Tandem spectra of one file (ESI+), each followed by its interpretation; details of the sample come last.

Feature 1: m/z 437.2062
235.107 7 C12H15N2O3+
208.112 3
207.111 11 C11H15N2O2+
204.102 8
203.101 100 C8H15N2O4+
136.071 30 C3H10N3O3+
122.090 2
120.076 3
119.046 2
C20H29N4O7+; most likely C20H28N4O7 as [M+H]+. No structure assigned. Class: Polypeptides. RT = 36 s.
Chance of each structure for C20H28N4O7 [M+H]+: CC(N)C(=O)NC(Cc1ccc(O)cc1)C(=O)N1CCCC1C(=O)NC(CO)C(=O)O (in silico): 21%; other: 79%

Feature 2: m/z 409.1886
206.098 4
205.095 41 C11H13N2O2+
189.070 11
188.068 100 C9H8N4O+•
170.057 4
159.088 6
147.058 3
146.055 30 C4H8N3O3+
144.076 11 C5H10N3O2+
143.068 5
142.059 2
132.075 4
130.060 2
118.059 11
117.055 2
115.049 2
Composition C22H25N4O4+; not identified further. Class: Indoles and derivatives. RT = 49 s.
Chance of each structure for C11H12N2O2 [2M+H]+: Tryptophan, NC(Cc1c[nH]c2ccccc12)C(=O)O: 30%; other: 70%

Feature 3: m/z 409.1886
206.099 6
205.095 56 C11H13N2O2+
189.071 11
188.068 100 C9H8N4O+•
170.055 3
159.088 6 C5H11N4O2+
147.058 3
146.055 30 C4H8N3O3+
144.076 9 C5H10N3O2+
143.068 5
142.060 3
132.075 6
130.060 2
118.060 10 C3H8N3O2+
117.052 2
Composition C22H25N4O4+; not identified further. Class: Indoles and derivatives. RT = 50 s

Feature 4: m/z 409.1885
206.098 5
205.095 56 C11H13N2O2+
189.071 12
188.068 100 C9H8N4O+•
170.058 3
159.088 6 C5H11N4O2+
147.057 2
146.055 26 C4H8N3O3+
144.076 8 C5H10N3O2+
143.069 5 C7H11O3+
142.061 2
132.076 4 C4H10N3O2+
118.059 9
117.051 3
115.048 3
Composition C22H25N4O4+; not identified further. Class: Indoles and derivatives. RT = 50 s

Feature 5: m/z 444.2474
245.131 10
244.128 100 C10H18N3O4+
231.116 3
230.112 37 C9H16N3O4+
227.102 3
201.123 2
185.163 3
173.125 13
147.072 14
130.045 6
86.089 6
C19H34N5O7+; most likely C19H33N5O7 as [M+H]+. No structure assigned. RT = 51 s.
Chance of each structure for C19H33N5O7 [M+H]+: CCC(C)C(NC(=O)C(N)CO)C(=O)N1CCCC1C(=O)NC(CCC(N)=O)C(=O)O (in silico): 13%; CC(C)CC(NC(=O)C(N)CO)C(=O)N1CCCC1C(=O)NC(CCC(N)=O)C(=O)O (in silico): 6%; other: 81%

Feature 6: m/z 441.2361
441.235 61 C20H33N4O7+ precursor
423.225 5 C20H31N4O6+ (loss of H2O)
344.181 8 C15H26N3O6+ (loss of C5H7NO)
327.173 19
326.171 100 C15H24N3O5+
298.172 4
245.111 32 C10H17N2O5+
244.128 35 C10H18N3O4+
230.111 6
229.117 6 C10H17N2O4+
228.103 4
227.101 73 C10H15N2O4+
201.121 4
198.133 4
197.125 42
169.130 46
147.071 6
116.064 17
C20H33N4O7+; most likely C20H32N4O7 as [M+H]+. No structure assigned. RT = 58 s.
Chance of each structure for C20H32N4O7 [M+H]+: CC(C)C(NC(=O)C1CCCN1)C(=O)NC(CCC(=O)O)C(=O)N1CCCC1C(=O)O (in silico): 14%; other: 86%

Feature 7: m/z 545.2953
545.292 13 C23H41N6O9+ precursor
528.286 4
527.284 21 C23H39N6O8+ (loss of H2O)
332.165 9
331.161 54 C13H23N4O6+
317.191 3
316.187 42 C14H26N3O5+
298.174 5 C14H24N3O4+
231.113 5
230.111 40 C7H14N6O3+•
216.138 11
215.137 100
202.113 5
199.104 3
195.074 6
178.045 3
140.066 3
119.076 25
C23H41N6O9+; most likely C23H40N6O9 as [M+H]+. No structure assigned. Class: Carboxylic acids and derivatives. RT = 58 s.
Chance of each structure for C23H40N6O9 [M+H]+: CC(C)C(NC(=O)C1CCCN1C(=O)C(NC(=O)C(CCC(N)=O)NC(=O)C(N)C(C)O)C(C)O)C(=O)O (in silico): 22%; other: 78%

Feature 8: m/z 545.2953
545.295 15 C23H41N6O9+ precursor
528.284 7
527.285 25
332.164 10
331.162 60
317.190 7
316.187 50
303.167 3
298.177 9
287.135 3
231.115 4
230.112 48 C9H16N3O4+
216.140 13
215.137 100
213.085 3
202.118 3
195.074 6
119.075 17
C23H41N6O9+; most likely C23H40N6O9 as [M+H]+. No structure assigned. Class: Carboxylic acids and derivatives. RT = 59 s.
Chance of each structure for C23H40N6O9 [M+H]+: CC(C)C(NC(=O)C1CCCN1C(=O)C(NC(=O)C(CCC(N)=O)NC(=O)C(N)C(C)O)C(C)O)C(=O)O (in silico): 19%; other: 81%

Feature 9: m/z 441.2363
441.234 66 C20H33N4O7+ precursor
423.228 3
344.184 6
327.174 12
326.171 100 C15H24N3O5+
298.176 4
245.111 34 C10H17N2O5+
244.130 10 C10H18N3O4+
229.119 8 C10H17N2O4+
228.103 6
227.102 83 C10H15N2O4+
201.123 3
198.127 4
197.126 49
170.132 4
169.130 66
116.065 21
84.036 4
C20H33N4O7+; most likely C20H32N4O7 as [M+H]+. No structure assigned. RT = 59 s.
Chance of each structure for C20H32N4O7 [M+H]+: CC(C)C(NC(=O)C1CCCN1)C(=O)NC(CCC(=O)O)C(=O)N1CCCC1C(=O)O (in silico): 14%; other: 86%

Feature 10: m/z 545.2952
545.294 16 C23H41N6O9+ precursor
528.285 8
527.285 25
332.164 8
331.161 61 C13H23N4O6+
317.189 7
316.187 44 C14H26N3O5+
303.167 3
298.176 8 C14H24N3O4+
296.126 3
231.113 5
230.112 45
216.140 11
215.137 100
202.116 3
195.073 4
153.096 3
119.076 14
C23H41N6O9+; most likely C23H40N6O9 as [M+H]+. No structure assigned. Class: Carboxylic acids and derivatives. RT = 60 s.
Chance of each structure for C23H40N6O9 [M+H]+: CC(C)C(NC(=O)C1CCCN1C(=O)C(NC(=O)C(CCC(N)=O)NC(=O)C(N)C(C)O)C(C)O)C(=O)O (in silico): 22%; other: 78%

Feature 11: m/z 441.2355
441.234 64 C20H33N4O7+ precursor
344.182 7 C15H26N3O6+ (loss of C5H7NO)
327.174 13
326.171 100 C15H24N3O5+
298.176 6 C14H24N3O4+
246.113 3
245.112 27 C10H17N2O5+
244.127 6 C10H18N3O4+
229.116 3
228.105 4
227.102 72 C10H15N2O4+
201.119 3
198.128 3
197.127 48 C10H17N2O2+
170.133 4
169.130 60
116.064 23
84.037 3
C20H33N4O7+; most likely C20H32N4O7 as [M+H]+. No structure assigned. RT = 60 s.
Chance of each structure for C20H32N4O7 [M+H]+: CC(C)C(NC(=O)C1CCCN1)C(=O)NC(CCC(=O)O)C(=O)N1CCCC1C(=O)O (in silico): 15%; other: 85%

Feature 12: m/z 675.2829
675.282 16 C27H43N6O14+ precursor
431.216 3
344.142 4
334.148 2
333.147 15
332.143 100
245.073 8 C4H13N4O8+
235.089 7
227.063 3
217.079 7
199.067 4
185.088 4
157.092 5
Composition C27H43N6O14+; not identified further. Class: Polypeptides. RT = 67 s

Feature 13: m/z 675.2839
675.284 16 C27H43N6O14+ precursor
441.200 2
431.214 4
344.144 5
334.150 2
333.147 15
332.145 100
314.132 2
245.074 10
235.091 9 C8H15N2O6+
227.063 3
217.080 8
199.069 4
185.089 8
181.057 5
157.092 5
C27H43N6O14+; most likely C27H42N6O14 as [M+H]+. No structure assigned. Class: Polypeptides. RT = 68 s

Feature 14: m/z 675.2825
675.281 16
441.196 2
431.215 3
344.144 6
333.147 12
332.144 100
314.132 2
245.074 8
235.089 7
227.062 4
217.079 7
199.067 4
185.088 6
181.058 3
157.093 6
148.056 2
C27H43N6O14+; most likely C27H42N6O14 as [M+H]+. No structure assigned. Class: Polypeptides. RT = 69 s

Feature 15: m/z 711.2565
711.254 100 C34H42F3N2O9S+ precursor
693.245 27 C34H40F3N2O8S+ (loss of H2O)
614.284 36
613.281 39 C34H42FO9+ (loss of F2N2S)
595.266 45
594.173 21
511.172 23
413.202 65
344.174 54 C13H30NO7S+
321.154 47
296.119 39
229.117 18
228.102 18
227.094 15 C8H19O5S+
200.106 13
167.075 52
155.079 15 C5H10F3N2+
139.080 26
Level 4: C34H41F3N2O9S | [M+H]+. RT = 82 s

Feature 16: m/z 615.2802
615.279 100 C26H43N6O9S+ precursor
466.232 2
376.152 5
370.173 3
369.174 8
358.138 4
351.165 3
286.139 3 C12H20N3O5+
249.108 2
248.114 7
247.108 41 C13H15N2O3+
240.133 5 C11H18N3O3+
222.121 7
195.108 3 C5H15N4O4+
181.095 3
150.052 3
129.096 15
84.074 3
C26H43N6O9S+; most likely C26H42N6O9S as [M+H]+. No structure assigned. Class: Polypeptides. RT = 89 s.
Chance of each structure for C26H42N6O9S [M+H]+: CSCCC(NC(=O)C1CCCN1C(=O)C(CCC(=O)O)NC(=O)C(CCCCN)NC(=O)C1CCC(=O)N1)C(=O)O (in silico): 23%; other: 77%

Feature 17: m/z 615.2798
615.280 100 C26H43N6O9S+ precursor
597.268 2 C26H41N6O8S+ (loss of H2O)
466.225 2
376.151 5
369.176 8 C16H25N4O6+
358.141 2
351.164 2
286.139 2 C12H20N3O5+
248.111 6
247.108 44 C13H15N2O3+
240.132 5 C11H18N3O3+
222.121 3
209.088 3 C5H13N4O5+
205.093 2 C6H13N4O4+
181.094 3
150.053 4
129.096 12
84.072 3
C26H43N6O9S+; most likely C26H42N6O9S as [M+H]+. No structure assigned. Class: Polypeptides. RT = 91 s.
Chance of each structure for C26H42N6O9S [M+H]+: CSCCC(NC(=O)C1CCCN1C(=O)C(CCC(=O)O)NC(=O)C(CCCCN)NC(=O)C1CCC(=O)N1)C(=O)O (in silico): 21%; other: 79%

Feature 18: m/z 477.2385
477.242 6 C20H37N4O7S+ precursor
459.226 3
413.238 5 C19H33N4O6+ (loss of CH4OS)
376.191 3
338.175 2
250.093 4
249.088 50
230.153 14 C15H20NO+
229.153 100 C11H21N2O3+
214.050 24
210.124 3
205.063 2
181.096 3
168.062 17 C3H10N3O5+
157.092 8
151.059 17 C5H11O5+
150.052 18
124.034 4
C20H37N4O7S+; most likely C20H36N4O7S as [M+H]+. No structure assigned. Class: Polypeptides. RT = 100 s.
Chance of each structure for C20H36N4O7S [M+H]+: CCC(C)C(NC(=O)C1CCCN1C(=O)C(CCS(C)=O)NC(=O)C(N)C(C)O)C(=O)O (in silico): 8%; CC(C)CC(NC(=O)C1CCCN1C(=O)C(CCS(C)=O)NC(=O)C(N)C(C)O)C(=O)O (in silico): 3%; other: 89%

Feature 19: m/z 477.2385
477.237 8 C20H37N4O7S+ precursor
413.236 6 C19H33N4O6+ (loss of CH4OS)
250.092 3
249.089 44
230.156 12
230.113 2
229.153 100 C11H21N2O3+
215.055 3
214.051 25
205.062 3
168.062 12
158.097 2
157.092 8
151.057 10 C9H11S+
150.050 12 C3H8N3O4+
C20H37N4O7S+; most likely C20H36N4O7S as [M+H]+. No structure assigned. RT = 101 s.
Chance of each structure for C20H36N4O7S [M+H]+: CCC(C)C(NC(=O)C1CCCN1C(=O)C(CCS(C)=O)NC(=O)C(N)C(C)O)C(=O)O (in silico): 8%; CC(C)CC(NC(=O)C1CCCN1C(=O)C(CCS(C)=O)NC(=O)C(N)C(C)O)C(=O)O (in silico): 3%; other: 89%

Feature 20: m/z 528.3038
528.302 62 C24H42N5O8+ precursor
511.298 6
510.293 17 C24H40N5O7+ (loss of H2O)
439.189 6
365.218 6
319.165 17 C17H23N2O4+
318.166 31 C13H24N3O6+
313.196 10
312.192 69 C15H26N3O4+
300.152 11 C8H22N5O7+
294.181 17 C15H24N3O3+
268.160 6 C8H22N5O5+
244.130 10
218.120 9
217.116 100
211.140 20 C6H19N4O4+
183.146 55
86.087 8
C24H42N5O8+; most likely C24H41N5O8 as [M+H]+. No structure assigned. RT = 104 s.
Chance of each structure for C24H41N5O8 [M+H]+: CCC(C)C(NC(=O)C1CCCN1)C(=O)NC(C(=O)N1CCCC1C(=O)NC(C(=O)O)C(C)O)C(C)O (in silico): 8%; CC(C)CC(NC(=O)C1CCCN1)C(=O)NC(C(=O)N1CCCC1C(=O)NC(C(=O)O)C(C)O)C(C)O (in silico): 5%; other: 87%

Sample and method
Species named by the depositors: Homo sapiens
MS platform: maXis
Preparation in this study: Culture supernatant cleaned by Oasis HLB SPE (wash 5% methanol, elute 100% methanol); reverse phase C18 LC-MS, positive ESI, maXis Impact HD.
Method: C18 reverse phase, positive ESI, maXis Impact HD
Medium: tryptic soy broth
Extract: SPE, 100% methanol elution
Material: culture supernatant
Setting: aerobic
Strain: Actinomyces sp. F0386
Study: HMP cultures full set
